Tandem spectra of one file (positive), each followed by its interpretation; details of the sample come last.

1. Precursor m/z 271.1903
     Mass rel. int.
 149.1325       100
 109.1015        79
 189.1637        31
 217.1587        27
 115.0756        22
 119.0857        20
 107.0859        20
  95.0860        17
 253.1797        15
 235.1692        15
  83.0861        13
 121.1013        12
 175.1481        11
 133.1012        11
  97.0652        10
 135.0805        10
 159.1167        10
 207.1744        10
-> Peaks explained: 217.1587 C15H21O+, 189.1637 C14H21+, 149.1325 C11H17+, 119.0857 C9H11+, 115.0756 C6H11O2+, 109.1015 C8H13+. Composition C15H27O4+; not identified further. Estimated probability 1.00. Retention 7.7 min.

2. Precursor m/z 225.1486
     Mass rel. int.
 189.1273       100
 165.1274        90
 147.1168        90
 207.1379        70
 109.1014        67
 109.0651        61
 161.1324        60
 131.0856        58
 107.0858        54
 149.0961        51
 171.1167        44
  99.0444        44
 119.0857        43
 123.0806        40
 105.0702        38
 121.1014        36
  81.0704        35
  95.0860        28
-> Fragments: 189.1273 C13H17O+, 165.1274 C11H17O+. Likely formula C13H20O3 ([M+H]+, ion C13H21O3+). Estimated probability 0.90. Retention 7.4 min.

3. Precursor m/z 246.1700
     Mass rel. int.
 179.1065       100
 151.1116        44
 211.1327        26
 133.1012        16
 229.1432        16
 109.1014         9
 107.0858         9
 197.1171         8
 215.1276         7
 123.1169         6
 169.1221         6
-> Fragments: 179.1065 C11H15O2+, 151.1116 C10H15O+. Likely formula C12H20O4 ([M+NH4]+, ion C12H24NO4+). Estimated probability 0.98. Retention 7.3 min.

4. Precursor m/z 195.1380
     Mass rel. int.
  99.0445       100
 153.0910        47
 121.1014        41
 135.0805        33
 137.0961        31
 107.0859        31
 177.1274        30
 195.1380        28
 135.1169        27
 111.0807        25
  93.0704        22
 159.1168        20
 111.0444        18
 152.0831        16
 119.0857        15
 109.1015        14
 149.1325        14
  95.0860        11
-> Peaks explained: 177.1274 C12H17O+, 153.0910 C9H13O2+, 107.0859 C8H11+, 99.0445 C5H7O2+. Composition C12H19O2+; not identified further. Estimated probability 1.00. Retention 7.0 min.

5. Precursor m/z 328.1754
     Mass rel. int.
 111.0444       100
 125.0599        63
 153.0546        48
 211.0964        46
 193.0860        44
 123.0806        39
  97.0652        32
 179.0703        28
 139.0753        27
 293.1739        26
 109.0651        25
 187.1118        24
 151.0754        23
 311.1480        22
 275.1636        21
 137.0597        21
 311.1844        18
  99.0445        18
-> Likely formula C16H22O6 ([M+NH4]+, ion C16H26NO6+). Estimated probability 0.99. Retention 7.3 min.

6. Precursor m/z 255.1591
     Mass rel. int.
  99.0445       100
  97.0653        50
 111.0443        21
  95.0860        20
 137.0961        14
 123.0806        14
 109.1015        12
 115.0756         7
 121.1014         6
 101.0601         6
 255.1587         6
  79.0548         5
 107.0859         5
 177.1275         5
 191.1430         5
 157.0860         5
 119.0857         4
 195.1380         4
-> Fragments: 99.0445 C5H7O2+, 97.0653 C6H9O+. Composition C14H23O4+; not identified further. Estimated probability 0.99. Retention 7.6 min.

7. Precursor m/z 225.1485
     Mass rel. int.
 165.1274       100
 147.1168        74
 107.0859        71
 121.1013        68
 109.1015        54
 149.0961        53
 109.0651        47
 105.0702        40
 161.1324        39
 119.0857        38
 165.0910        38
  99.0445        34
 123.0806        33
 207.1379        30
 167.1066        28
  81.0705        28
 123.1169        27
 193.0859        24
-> Fragment formulas: 165.1274 C11H17O+, 147.1168 C11H15+, 109.1015 C8H13+, 107.0859 C8H11+. Composition C13H21O3+; not identified further. May be an in-source fragment. Estimated probability 1.00. Retention 7.0 min.

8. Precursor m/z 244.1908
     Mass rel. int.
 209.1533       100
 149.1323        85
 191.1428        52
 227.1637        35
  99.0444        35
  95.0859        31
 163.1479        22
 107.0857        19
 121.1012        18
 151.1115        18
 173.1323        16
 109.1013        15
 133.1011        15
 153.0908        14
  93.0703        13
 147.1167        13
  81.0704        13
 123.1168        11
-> Fragments: 209.1533 C13H21O2+, 191.1428 C13H19O+, 149.1323 C11H17+. Likely formula C13H22O3 ([M+NH4]+, ion C13H26NO3+). Estimated probability 0.98. Retention 7.5 min.

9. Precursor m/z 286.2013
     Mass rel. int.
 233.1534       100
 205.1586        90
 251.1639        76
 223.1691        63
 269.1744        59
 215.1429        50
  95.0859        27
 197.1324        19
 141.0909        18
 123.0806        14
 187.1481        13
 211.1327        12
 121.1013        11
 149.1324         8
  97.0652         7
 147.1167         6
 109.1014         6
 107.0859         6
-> Assigned ions: 233.1534 C15H21O2+, 223.1691 C14H23O2+, 205.1586 C14H21O+. Likely formula C15H24O4 ([M+NH4]+, ion C15H28NO4+). Estimated probability 0.99. Retention 7.9 min.

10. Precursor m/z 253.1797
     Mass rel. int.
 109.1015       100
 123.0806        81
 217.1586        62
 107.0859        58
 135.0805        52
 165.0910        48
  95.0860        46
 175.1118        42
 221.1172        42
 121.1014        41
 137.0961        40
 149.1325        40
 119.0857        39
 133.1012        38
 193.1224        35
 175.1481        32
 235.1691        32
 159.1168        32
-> Main product ions: 217.1586 C15H21O+, 109.1015 C8H13+, 107.0859 C8H11+. Composition C15H25O3+; not identified further. Estimated probability 1.00. Retention 7.8 min.

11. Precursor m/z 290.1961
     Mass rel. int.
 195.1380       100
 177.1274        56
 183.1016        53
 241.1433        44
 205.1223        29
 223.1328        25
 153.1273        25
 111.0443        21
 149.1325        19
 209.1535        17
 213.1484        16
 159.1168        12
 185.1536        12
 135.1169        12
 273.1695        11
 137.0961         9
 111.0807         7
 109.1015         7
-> Peaks explained: 241.1433 C13H21O4+, 223.1328 C13H19O3+, 205.1223 C13H17O2+, 195.1380 C12H19O2+, 177.1274 C12H17O+, 153.1273 C10H17O+. Likely formula C14H24O5 ([M+NH4]+, ion C14H28NO5+). Estimated probability 0.97. Retention 7.6 min.

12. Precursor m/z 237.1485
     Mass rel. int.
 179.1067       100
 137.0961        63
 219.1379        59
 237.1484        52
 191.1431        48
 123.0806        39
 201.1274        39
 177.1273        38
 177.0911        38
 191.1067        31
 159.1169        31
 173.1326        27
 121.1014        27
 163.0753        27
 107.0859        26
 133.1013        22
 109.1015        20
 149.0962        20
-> Fragment formulas: 219.1379 C14H19O2+, 201.1274 C14H17O+, 191.1431 C13H19O+, 179.1067 C11H15O2+, 177.1273 C12H17O+, 177.0911 C11H13O2+. Composition C14H21O3+; not identified further. Estimated probability 1.00. Retention 7.0 min.

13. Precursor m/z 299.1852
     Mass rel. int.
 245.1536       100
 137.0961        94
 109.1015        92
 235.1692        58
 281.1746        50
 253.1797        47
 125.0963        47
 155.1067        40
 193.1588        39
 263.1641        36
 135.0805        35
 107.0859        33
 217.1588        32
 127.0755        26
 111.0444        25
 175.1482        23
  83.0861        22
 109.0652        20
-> Assigned ions: 245.1536 C16H21O2+, 109.1015 C8H13+. Composition C16H27O5+; not identified further. Estimated probability 0.99. Retention 7.2 min.

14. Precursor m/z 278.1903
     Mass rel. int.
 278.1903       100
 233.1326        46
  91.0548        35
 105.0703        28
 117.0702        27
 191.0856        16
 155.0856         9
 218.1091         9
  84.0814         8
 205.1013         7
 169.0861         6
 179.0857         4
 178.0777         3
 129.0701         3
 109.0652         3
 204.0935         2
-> Main product ions: 233.1326 C18H17+, 191.0856 C15H11+, 155.0856 C12H11+, 117.0702 C9H9+, 105.0703 C8H9+, 91.0548 C7H7+. Level 2: Amitriptyline | C20H23N | [M+H]+ | CN(C)CCC=C1c2ccccc2CCc2ccccc21. Compound class: Dibenzocycloheptenes. Retention 7.5 min.

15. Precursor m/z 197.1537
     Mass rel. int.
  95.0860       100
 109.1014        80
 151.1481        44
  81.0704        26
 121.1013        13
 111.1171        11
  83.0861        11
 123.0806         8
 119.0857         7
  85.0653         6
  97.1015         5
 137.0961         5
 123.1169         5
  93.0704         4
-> Assigned ions: 151.1481 C11H19+, 109.1014 C8H13+, 95.0860 C7H11+, 81.0704 C6H9+. Composition C12H21O2+; not identified further. Estimated probability 1.00. Retention 7.8 min.

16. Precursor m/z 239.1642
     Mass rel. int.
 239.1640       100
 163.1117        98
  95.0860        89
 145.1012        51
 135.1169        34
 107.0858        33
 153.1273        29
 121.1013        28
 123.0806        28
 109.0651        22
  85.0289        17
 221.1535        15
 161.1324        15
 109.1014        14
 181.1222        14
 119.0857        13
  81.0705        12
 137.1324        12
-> Peaks explained: 163.1117 C11H15O+, 145.1012 C11H13+, 107.0858 C8H11+, 95.0860 C7H11+. Composition C14H23O3+; not identified further. Estimated probability 0.99. Retention 7.6 min.

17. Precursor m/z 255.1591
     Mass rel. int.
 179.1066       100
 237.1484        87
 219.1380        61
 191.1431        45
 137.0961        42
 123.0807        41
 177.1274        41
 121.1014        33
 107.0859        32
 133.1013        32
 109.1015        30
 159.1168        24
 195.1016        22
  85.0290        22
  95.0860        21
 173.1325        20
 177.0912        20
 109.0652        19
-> Fragment formulas: 237.1484 C14H21O3+, 179.1066 C11H15O2+. Composition C14H23O4+; not identified further. Estimated probability 1.00. Retention 7.2 min.

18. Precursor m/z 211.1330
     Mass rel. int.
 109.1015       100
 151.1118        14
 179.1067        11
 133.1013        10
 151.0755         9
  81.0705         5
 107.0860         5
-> Fragments: 179.1067 C11H15O2+, 151.1118 C10H15O+, 109.1015 C8H13+. Composition C12H19O3+; not identified further. Estimated probability 0.99. Retention 7.3 min.

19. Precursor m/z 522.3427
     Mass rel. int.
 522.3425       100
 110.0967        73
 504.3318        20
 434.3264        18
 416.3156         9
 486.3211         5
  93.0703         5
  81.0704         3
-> Fragments: 110.0967 C7H12N+, 93.0703 C7H9+, 81.0704 C6H9+. Composition C29H48NO7+; not identified further. Estimated probability 0.99. Retention 6.9 min.

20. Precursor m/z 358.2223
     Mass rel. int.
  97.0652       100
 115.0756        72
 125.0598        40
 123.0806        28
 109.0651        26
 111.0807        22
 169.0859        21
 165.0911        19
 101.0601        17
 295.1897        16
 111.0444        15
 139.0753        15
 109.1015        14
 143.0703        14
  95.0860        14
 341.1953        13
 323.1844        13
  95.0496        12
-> Fragments: 125.0598 C7H9O2+, 115.0756 C6H11O2+, 97.0652 C6H9O+. Composition C18H32NO6+; not identified further. Estimated probability 1.00. Retention 7.5 min.

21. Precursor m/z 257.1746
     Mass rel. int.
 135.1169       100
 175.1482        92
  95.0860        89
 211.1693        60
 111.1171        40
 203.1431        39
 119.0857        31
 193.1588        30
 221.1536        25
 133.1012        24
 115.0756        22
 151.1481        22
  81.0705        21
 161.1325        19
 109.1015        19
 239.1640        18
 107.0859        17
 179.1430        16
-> Composition C14H25O4+; not identified further. Estimated probability 1.00. Retention 7.0 min.

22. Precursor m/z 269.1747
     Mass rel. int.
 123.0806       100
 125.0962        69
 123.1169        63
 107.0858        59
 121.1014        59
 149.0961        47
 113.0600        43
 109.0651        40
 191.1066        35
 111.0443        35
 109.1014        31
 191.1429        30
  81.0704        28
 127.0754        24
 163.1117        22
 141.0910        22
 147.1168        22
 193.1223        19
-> Fragments: 191.1066 C12H15O2+, 149.0961 C10H13O+, 113.0600 C6H9O2+, 111.0443 C6H7O2+, 109.0651 C7H9O+, 107.0858 C8H11+. Composition C15H25O4+; not identified further. Estimated probability 1.00. Retention 7.3 min.

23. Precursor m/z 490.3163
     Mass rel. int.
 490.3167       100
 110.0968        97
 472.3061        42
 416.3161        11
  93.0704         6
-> Assigned ions: 472.3061 C28H42NO5+, 416.3161 C26H42NO3+, 110.0968 C7H12N+, 93.0704 C7H9+. Composition C28H44NO6+; not identified further. Estimated probability 1.00. Retention 7.1 min.

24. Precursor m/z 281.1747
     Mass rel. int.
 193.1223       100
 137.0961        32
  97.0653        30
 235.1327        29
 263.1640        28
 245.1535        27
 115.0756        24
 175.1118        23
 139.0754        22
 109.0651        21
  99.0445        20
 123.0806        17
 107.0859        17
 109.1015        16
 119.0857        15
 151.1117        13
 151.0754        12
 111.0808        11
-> Fragments: 193.1223 C12H17O2+, 97.0653 C6H9O+. Composition C16H25O4+; not identified further. Estimated probability 1.00. Retention 7.1 min.

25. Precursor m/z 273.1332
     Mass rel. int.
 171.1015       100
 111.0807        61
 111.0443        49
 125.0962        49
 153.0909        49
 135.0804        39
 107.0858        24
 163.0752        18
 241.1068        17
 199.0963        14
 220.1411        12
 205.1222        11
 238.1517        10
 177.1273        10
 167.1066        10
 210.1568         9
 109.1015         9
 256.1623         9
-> Peaks explained: 171.1015 C9H15O3+, 111.0807 C7H11O+, 111.0443 C6H7O2+. Likely formula C13H20O6 ([M+H]+, ion C13H21O6+). Estimated probability 0.92. Retention 6.9 min.

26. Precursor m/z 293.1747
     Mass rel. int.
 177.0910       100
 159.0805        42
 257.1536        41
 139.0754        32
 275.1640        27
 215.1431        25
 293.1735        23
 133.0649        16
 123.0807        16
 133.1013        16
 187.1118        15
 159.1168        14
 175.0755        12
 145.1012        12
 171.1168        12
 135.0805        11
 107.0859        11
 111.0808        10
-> Composition C17H25O4+; not identified further. Estimated probability 0.99. Retention 7.3 min.

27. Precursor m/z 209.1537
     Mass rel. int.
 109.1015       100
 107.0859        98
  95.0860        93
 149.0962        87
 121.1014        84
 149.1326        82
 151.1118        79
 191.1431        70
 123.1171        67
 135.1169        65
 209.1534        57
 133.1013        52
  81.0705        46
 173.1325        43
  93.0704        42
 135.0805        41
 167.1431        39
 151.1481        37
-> Main product ions: 109.1015 C8H13+, 107.0859 C8H11+. Composition C13H21O2+; not identified further. Estimated probability 1.00. Retention 7.9 min.

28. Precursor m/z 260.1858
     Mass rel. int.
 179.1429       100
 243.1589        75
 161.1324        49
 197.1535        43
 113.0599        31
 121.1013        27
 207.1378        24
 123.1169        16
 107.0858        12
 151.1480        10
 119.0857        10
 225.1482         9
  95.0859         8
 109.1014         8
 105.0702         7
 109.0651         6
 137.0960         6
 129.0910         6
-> Fragments: 243.1589 C13H23O4+, 197.1535 C12H21O2+, 179.1429 C12H19O+, 161.1324 C12H17+. Likely formula C13H22O4 ([M+NH4]+, ion C13H26NO4+). Estimated probability 0.97. Retention 7.3 min.

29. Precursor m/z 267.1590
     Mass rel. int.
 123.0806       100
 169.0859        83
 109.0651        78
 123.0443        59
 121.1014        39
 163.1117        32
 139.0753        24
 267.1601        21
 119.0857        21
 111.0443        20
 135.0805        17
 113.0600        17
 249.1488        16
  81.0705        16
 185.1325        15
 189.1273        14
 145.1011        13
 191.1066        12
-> Fragments: 169.0859 C9H13O3+, 109.0651 C7H9O+. Composition C15H23O4+; not identified further. Estimated probability 1.00. Retention 7.0 min.

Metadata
Source given for the study: environmental samples
Mass spectrometer: Q Exactive
Setting: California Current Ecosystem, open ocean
Extract: solid-phase extraction, PPL cartridge
Material: seawater dissolved organic matter
Project: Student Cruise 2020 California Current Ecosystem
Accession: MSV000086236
